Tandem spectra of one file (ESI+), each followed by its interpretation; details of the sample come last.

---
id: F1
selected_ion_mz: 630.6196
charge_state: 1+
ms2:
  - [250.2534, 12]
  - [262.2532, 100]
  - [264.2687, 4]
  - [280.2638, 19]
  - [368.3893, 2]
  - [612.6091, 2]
Composition C42H80NO2+; not identified further. Class: Fatty Acyls. Retention 24.7 min.
Peak formulas, by exact mass: 250.2534 C17H32N+ | 262.2532 C18H32N+ | 280.2638 C18H34NO+

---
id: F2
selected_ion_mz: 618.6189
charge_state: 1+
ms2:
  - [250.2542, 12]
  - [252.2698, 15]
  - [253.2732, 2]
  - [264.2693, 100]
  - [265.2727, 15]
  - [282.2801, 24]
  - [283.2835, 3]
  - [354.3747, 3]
[M+H-H2O]+ of Cer 18:1;O2/23:0, C41H81NO3 (rule-based lipid annotation). Double-bond positions are not determined. Retention 25.0 min.
Peak formulas, by exact mass: 250.2542 C17H32N+ | 252.2698 C17H34N+ | 264.2693 C18H34N+ | 282.2801 C18H36NO+

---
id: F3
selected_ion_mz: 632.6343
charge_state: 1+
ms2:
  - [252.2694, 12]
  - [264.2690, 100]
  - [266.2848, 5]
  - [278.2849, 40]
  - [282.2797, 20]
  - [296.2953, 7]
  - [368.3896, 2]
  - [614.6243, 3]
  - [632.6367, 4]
[M+H-H2O]+ of Cer 42:1;O2, C42H83NO3 (rule-based lipid annotation). Retention 25.2 min.
Peak formulas, by exact mass: 252.2694 C17H34N+ | 264.2690 C18H34N+ | 266.2848 C18H36N+ | 278.2849 C19H36N+ | 282.2797 C18H36NO+ | 296.2953 C19H38NO+ | 632.6367 C42H82NO2+ (precursor)

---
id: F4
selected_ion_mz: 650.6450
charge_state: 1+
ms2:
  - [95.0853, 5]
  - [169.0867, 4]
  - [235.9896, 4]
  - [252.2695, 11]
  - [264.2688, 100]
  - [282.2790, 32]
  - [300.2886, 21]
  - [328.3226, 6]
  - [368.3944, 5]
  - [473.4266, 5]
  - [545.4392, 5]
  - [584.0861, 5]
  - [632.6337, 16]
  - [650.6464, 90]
Cer 18:1;O2/24:0, C42H83NO3, [M+H]+; ceramide by its class-specific fragments. Double-bond positions are not determined. Retention 25.3 min.
Peak formulas, by exact mass: 95.0853 C7H11+ | 169.0867 C9H13O3+ | 252.2695 C17H34N+ | 264.2688 C18H34N+ | 282.2790 C18H36NO+ | 300.2886 C18H38NO2+ | 328.3226 C20H42NO2+ | 632.6337 C42H82NO2+ (H2O lost) | 650.6464 C42H84NO3+ (precursor)

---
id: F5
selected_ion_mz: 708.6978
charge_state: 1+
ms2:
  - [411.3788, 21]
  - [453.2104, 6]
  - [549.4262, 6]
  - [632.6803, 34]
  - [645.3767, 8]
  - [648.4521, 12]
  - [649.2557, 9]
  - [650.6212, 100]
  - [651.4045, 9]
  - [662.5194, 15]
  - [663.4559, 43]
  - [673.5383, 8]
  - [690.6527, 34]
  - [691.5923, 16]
Unknown. Retention 25.4 min.

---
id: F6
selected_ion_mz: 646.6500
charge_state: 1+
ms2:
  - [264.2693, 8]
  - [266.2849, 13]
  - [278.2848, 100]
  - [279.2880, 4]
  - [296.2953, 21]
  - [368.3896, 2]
Composition C43H84NO2+; not identified further. Class: Sphingolipids. Retention 25.6 min.
Peak formulas, by exact mass: 264.2693 C18H34N+ | 266.2849 C18H36N+ | 278.2848 C19H36N+ | 296.2953 C19H38NO+

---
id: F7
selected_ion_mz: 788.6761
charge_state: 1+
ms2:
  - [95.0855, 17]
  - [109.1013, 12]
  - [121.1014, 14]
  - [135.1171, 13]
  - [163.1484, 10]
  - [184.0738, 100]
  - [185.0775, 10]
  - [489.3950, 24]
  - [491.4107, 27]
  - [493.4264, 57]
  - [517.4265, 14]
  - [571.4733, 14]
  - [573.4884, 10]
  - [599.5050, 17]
Lipid: TG 46:4 (C49H86O6, [M+NH4]+). Sum composition; the individual chains are not resolved. Retention 25.7 min.
Peak formulas, by exact mass: 95.0855 C7H11+ | 109.1013 C8H13+ | 121.1014 C9H13+ | 135.1171 C10H15+ | 163.1484 C12H19+ | 489.3950 C31H53O4+ | 491.4107 C31H55O4+ | 493.4264 C31H57O4+ | 517.4265 C33H57O4+ | 571.4733 C37H63O4+ | 573.4884 C37H65O4+ | 599.5050 C39H67O4+

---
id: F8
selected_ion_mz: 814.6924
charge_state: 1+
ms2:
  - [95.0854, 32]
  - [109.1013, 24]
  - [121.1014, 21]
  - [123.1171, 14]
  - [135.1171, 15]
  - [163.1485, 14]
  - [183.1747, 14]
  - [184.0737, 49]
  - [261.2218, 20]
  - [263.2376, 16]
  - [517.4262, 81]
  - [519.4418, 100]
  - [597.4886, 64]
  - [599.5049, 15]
triacylglycerol; TG 48:5; C51H88O6; [M+NH4]+. Sum composition; the individual chains are not resolved. Retention 25.8 min.
Peak formulas, by exact mass: 95.0854 C7H11+ | 109.1013 C8H13+ | 121.1014 C9H13+ | 123.1171 C9H15+ | 135.1171 C10H15+ | 163.1485 C12H19+ | 183.1747 C12H23O+ | 261.2218 C18H29O+ | 263.2376 C18H31O+ | 517.4262 C33H57O4+ | 519.4418 C33H59O4+ | 597.4886 C39H65O4+ | 599.5049 C39H67O4+

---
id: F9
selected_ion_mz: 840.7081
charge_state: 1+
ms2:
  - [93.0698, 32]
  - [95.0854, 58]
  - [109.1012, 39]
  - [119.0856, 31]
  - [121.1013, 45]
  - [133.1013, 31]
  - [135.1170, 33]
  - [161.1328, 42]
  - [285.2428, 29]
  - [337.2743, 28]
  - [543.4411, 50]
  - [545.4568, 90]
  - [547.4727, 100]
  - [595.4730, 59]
triacylglycerol; TG 50:6; C53H90O6; [M+NH4]+. Only the total of carbons and double bonds is known. Retention 26.0 min.
Peak formulas, by exact mass: 93.0698 C7H9+ | 95.0854 C7H11+ | 109.1012 C8H13+ | 119.0856 C9H11+ | 121.1013 C9H13+ | 133.1013 C10H13+ | 135.1170 C10H15+ | 161.1328 C12H17+ | 285.2428 C17H33O3+ | 337.2743 C21H37O3+ | 543.4411 C35H59O4+ | 545.4568 C35H61O4+ | 547.4727 C35H63O4+ | 595.4730 C39H63O4+

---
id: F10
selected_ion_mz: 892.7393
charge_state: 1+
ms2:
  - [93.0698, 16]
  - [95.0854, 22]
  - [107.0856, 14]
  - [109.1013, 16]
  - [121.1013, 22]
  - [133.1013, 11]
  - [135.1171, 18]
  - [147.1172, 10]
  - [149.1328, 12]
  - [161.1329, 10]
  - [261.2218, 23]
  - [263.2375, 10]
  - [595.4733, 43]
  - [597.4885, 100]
triacylglycerol; TG 54:8; C57H94O6; [M+NH4]+. Retention 26.0 min.
Peak formulas, by exact mass: 93.0698 C7H9+ | 95.0854 C7H11+ | 107.0856 C8H11+ | 109.1013 C8H13+ | 121.1013 C9H13+ | 133.1013 C10H13+ | 135.1171 C10H15+ | 147.1172 C11H15+ | 149.1328 C11H17+ | 161.1329 C12H17+ | 261.2218 C18H29O+ | 263.2375 C18H31O+ | 595.4733 C39H63O4+ | 597.4885 C39H65O4+

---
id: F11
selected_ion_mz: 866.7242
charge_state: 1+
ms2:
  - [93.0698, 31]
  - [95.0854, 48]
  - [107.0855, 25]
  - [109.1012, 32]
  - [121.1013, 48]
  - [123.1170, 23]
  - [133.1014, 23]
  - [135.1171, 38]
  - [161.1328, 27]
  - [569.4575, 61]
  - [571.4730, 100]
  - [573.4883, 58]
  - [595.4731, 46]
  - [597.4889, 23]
[M+NH4]+ of TG 52:7, C55H92O6 (rule-based lipid annotation). Only the total of carbons and double bonds is known. Retention 26.0 min.
Peak formulas, by exact mass: 93.0698 C7H9+ | 95.0854 C7H11+ | 107.0855 C8H11+ | 109.1012 C8H13+ | 121.1013 C9H13+ | 123.1170 C9H15+ | 133.1014 C10H13+ | 135.1171 C10H15+ | 161.1328 C12H17+ | 569.4575 C37H61O4+ | 571.4730 C37H63O4+ | 573.4883 C37H65O4+ | 595.4731 C39H63O4+ | 597.4889 C39H65O4+

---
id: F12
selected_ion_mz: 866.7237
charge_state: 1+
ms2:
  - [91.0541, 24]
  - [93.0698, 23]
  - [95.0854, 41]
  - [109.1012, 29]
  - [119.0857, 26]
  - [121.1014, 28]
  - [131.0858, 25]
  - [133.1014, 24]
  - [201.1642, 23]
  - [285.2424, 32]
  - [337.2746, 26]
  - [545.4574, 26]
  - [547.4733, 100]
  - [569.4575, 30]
Level 3: TG 52:7 | C55H92O6 | [M+NH4]+. Only the total of carbons and double bonds is known. Retention 26.3 min.
Peak formulas, by exact mass: 91.0541 C7H7+ | 93.0698 C7H9+ | 95.0854 C7H11+ | 109.1012 C8H13+ | 119.0857 C9H11+ | 121.1014 C9H13+ | 131.0858 C10H11+ | 133.1014 C10H13+ | 201.1642 C15H21+ | 285.2424 C17H33O3+ | 337.2746 C21H37O3+ | 545.4574 C35H61O4+ | 547.4733 C35H63O4+ | 569.4575 C37H61O4+

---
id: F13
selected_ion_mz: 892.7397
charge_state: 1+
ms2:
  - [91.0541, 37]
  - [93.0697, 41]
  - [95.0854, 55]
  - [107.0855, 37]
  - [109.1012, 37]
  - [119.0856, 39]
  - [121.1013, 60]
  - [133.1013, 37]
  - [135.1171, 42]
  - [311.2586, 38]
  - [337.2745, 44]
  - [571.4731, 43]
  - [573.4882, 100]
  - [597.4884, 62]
Level 3: TG 54:8 | C57H94O6 | [M+NH4]+. Sum composition; the individual chains are not resolved. Retention 26.3 min.
Peak formulas, by exact mass: 91.0541 C7H7+ | 93.0697 C7H9+ | 95.0854 C7H11+ | 107.0855 C8H11+ | 109.1012 C8H13+ | 119.0856 C9H11+ | 121.1013 C9H13+ | 133.1013 C10H13+ | 135.1171 C10H15+ | 311.2586 C19H35O3+ | 337.2745 C21H37O3+ | 571.4731 C37H63O4+ | 573.4882 C37H65O4+ | 597.4884 C39H65O4+

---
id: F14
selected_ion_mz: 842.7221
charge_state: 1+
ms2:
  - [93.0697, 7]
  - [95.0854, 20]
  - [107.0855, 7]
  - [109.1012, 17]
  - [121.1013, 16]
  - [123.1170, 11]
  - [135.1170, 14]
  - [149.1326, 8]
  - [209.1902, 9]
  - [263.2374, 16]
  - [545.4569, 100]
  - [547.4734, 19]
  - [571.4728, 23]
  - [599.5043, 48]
Level 3: TG 50:5 | C53H92O6 | [M+NH4]+. Sum composition; the individual chains are not resolved. Retention 26.3 min.
Peak formulas, by exact mass: 93.0697 C7H9+ | 95.0854 C7H11+ | 107.0855 C8H11+ | 109.1012 C8H13+ | 121.1013 C9H13+ | 123.1170 C9H15+ | 135.1170 C10H15+ | 149.1326 C11H17+ | 209.1902 C14H25O+ | 263.2374 C18H31O+ | 545.4569 C35H61O4+ | 547.4734 C35H63O4+ | 571.4728 C37H63O4+ | 599.5043 C39H67O4+

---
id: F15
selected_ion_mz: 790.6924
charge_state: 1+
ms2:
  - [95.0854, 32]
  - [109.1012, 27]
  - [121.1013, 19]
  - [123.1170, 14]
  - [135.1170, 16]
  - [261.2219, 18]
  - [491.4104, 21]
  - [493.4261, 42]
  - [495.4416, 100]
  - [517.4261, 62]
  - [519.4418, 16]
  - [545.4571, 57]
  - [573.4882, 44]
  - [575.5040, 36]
Level 3: TG 46:3 | C49H88O6 | [M+NH4]+. Retention 26.3 min.
Peak formulas, by exact mass: 95.0854 C7H11+ | 109.1012 C8H13+ | 121.1013 C9H13+ | 123.1170 C9H15+ | 135.1170 C10H15+ | 261.2219 C18H29O+ | 491.4104 C31H55O4+ | 493.4261 C31H57O4+ | 495.4416 C31H59O4+ | 517.4261 C33H57O4+ | 519.4418 C33H59O4+ | 545.4571 C35H61O4+ | 573.4882 C37H65O4+ | 575.5040 C37H67O4+

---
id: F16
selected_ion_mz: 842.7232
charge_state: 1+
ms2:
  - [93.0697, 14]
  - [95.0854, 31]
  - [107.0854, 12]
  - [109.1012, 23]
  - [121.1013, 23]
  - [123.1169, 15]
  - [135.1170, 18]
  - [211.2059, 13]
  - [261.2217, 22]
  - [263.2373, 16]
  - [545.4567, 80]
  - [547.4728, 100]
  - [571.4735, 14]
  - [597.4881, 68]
Lipid: TG 50:5 (C53H92O6, [M+NH4]+). Only the total of carbons and double bonds is known. Retention 26.4 min.
Peak formulas, by exact mass: 93.0697 C7H9+ | 95.0854 C7H11+ | 107.0854 C8H11+ | 109.1012 C8H13+ | 121.1013 C9H13+ | 123.1169 C9H15+ | 135.1170 C10H15+ | 211.2059 C14H27O+ | 261.2217 C18H29O+ | 263.2373 C18H31O+ | 545.4567 C35H61O4+ | 547.4728 C35H63O4+ | 571.4735 C37H63O4+ | 597.4881 C39H65O4+

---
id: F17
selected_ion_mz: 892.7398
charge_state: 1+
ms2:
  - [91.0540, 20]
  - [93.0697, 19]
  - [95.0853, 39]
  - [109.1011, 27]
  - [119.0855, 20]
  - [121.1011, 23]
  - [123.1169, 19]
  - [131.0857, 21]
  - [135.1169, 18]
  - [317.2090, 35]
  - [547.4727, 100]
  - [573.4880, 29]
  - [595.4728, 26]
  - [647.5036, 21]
[M+NH4]+ of TG 54:8, C57H94O6 (rule-based lipid annotation). Retention 26.4 min.
Peak formulas, by exact mass: 91.0540 C7H7+ | 93.0697 C7H9+ | 95.0853 C7H11+ | 109.1011 C8H13+ | 119.0855 C9H11+ | 121.1011 C9H13+ | 123.1169 C9H15+ | 131.0857 C10H11+ | 135.1169 C10H15+ | 547.4727 C35H63O4+ | 573.4880 C37H65O4+ | 595.4728 C39H63O4+ | 647.5036 C43H67O4+

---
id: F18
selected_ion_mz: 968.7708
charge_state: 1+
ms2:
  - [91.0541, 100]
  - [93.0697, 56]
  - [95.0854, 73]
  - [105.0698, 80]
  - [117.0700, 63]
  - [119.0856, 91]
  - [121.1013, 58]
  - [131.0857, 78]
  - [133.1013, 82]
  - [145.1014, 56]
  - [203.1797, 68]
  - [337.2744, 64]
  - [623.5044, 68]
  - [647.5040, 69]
Level 3: TG 60:12 | C63H98O6 | [M+NH4]+. Sum composition; the individual chains are not resolved. Retention 26.4 min.
Peak formulas, by exact mass: 91.0541 C7H7+ | 93.0697 C7H9+ | 95.0854 C7H11+ | 105.0698 C8H9+ | 117.0700 C9H9+ | 119.0856 C9H11+ | 121.1013 C9H13+ | 131.0857 C10H11+ | 133.1013 C10H13+ | 145.1014 C11H13+ | 203.1797 C15H23+ | 337.2744 C21H37O3+ | 623.5044 C41H67O4+ | 647.5040 C43H67O4+

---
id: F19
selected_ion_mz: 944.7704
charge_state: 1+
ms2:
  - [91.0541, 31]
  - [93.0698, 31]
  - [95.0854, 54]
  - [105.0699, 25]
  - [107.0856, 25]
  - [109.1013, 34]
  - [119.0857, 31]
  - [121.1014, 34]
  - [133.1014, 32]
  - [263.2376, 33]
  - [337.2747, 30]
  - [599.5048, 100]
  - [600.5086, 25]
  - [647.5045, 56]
triacylglycerol; TG 58:10; C61H98O6; [M+NH4]+. Retention 26.5 min.
Peak formulas, by exact mass: 91.0541 C7H7+ | 93.0698 C7H9+ | 95.0854 C7H11+ | 105.0699 C8H9+ | 107.0856 C8H11+ | 109.1013 C8H13+ | 119.0857 C9H11+ | 121.1014 C9H13+ | 133.1014 C10H13+ | 263.2376 C18H31O+ | 337.2747 C21H37O3+ | 599.5048 C39H67O4+ | 647.5045 C43H67O4+

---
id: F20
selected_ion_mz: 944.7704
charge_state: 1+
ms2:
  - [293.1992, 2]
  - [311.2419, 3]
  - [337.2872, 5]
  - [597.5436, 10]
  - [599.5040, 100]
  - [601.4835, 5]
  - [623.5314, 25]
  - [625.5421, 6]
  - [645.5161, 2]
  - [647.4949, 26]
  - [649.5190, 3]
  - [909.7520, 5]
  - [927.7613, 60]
Composition C61H102NO6+; not identified further. Retention 26.6 min.
Peak formulas, by exact mass: 597.5436 C37H73O5+ | 599.5040 C39H67O4+ | 601.4835 C38H65O5+ | 625.5421 C38H73O6+ | 647.4949 C42H65NO4+•

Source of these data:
Source: Homo sapiens
MS platform: LTQ Velos ETD
This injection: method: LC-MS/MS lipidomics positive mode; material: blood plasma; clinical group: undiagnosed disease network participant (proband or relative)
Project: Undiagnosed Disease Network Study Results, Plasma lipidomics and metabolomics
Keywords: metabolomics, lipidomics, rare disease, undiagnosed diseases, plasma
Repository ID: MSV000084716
